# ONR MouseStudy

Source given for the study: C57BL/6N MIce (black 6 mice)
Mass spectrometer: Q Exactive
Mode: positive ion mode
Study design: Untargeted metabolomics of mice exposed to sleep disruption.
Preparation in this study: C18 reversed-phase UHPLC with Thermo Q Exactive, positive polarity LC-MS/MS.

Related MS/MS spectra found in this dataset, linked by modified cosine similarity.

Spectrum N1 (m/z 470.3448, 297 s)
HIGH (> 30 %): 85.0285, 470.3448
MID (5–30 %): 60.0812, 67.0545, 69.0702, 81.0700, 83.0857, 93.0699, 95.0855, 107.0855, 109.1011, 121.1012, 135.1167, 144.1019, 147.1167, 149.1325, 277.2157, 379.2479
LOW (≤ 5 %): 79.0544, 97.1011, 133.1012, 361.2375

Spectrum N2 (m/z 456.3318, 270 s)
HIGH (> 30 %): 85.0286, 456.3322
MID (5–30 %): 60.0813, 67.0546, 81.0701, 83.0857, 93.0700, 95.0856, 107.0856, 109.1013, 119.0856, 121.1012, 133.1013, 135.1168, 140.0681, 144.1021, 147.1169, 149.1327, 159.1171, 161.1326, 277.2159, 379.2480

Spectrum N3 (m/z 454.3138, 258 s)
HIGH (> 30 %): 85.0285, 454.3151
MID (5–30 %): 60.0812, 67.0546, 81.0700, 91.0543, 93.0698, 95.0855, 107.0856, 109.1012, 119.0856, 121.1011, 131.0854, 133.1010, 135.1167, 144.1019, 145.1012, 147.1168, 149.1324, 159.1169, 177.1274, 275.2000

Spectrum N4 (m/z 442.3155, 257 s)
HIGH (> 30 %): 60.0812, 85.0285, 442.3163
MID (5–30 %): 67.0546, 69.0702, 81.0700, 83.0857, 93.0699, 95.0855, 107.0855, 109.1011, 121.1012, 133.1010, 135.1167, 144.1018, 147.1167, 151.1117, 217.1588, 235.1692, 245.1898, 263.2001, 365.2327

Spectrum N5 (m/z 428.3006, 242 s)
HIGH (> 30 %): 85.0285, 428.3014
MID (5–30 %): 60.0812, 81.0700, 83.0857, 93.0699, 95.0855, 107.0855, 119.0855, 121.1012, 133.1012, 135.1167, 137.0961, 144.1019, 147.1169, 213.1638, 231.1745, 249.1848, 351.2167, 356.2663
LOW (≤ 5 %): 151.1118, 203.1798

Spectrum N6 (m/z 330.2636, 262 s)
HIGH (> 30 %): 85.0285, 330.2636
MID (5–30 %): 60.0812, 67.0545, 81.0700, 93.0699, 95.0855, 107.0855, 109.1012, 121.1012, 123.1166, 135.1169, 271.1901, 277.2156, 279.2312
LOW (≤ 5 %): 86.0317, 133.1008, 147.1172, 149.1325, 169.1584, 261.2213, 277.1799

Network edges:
N1 - N2: 14.0130 (+CH2)
N2 - N3: 2.0181 (+H2)
N2 - N4: 14.0164 (+CH2)
N2 - N5: 28.0312 (+C2H4)
N2 - N6: 126.0682 (+C7H10O2)

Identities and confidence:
N1: CAR 19:2;O2, C26H47NO6, [M+H]+; acylcarnitine by its class-specific fragments.
N2: Level 3: CAR 18:2;O2 | C25H45NO6 | [M+H]+.
N3: acylcarnitine; CAR 18:3;O2; C25H43NO6; [M+H]+.
N4: acylcarnitine; CAR 17:2;O2; C24H43NO6; [M+H]+.
N5: Fragments are those of a acylcarnitine. Mass fits CAR 16:2;O2, C23H41NO6, as [M+H]+.
N6: CAR 11:0, C18H35NO4, [M+H]+; acylcarnitine by its class-specific fragments.
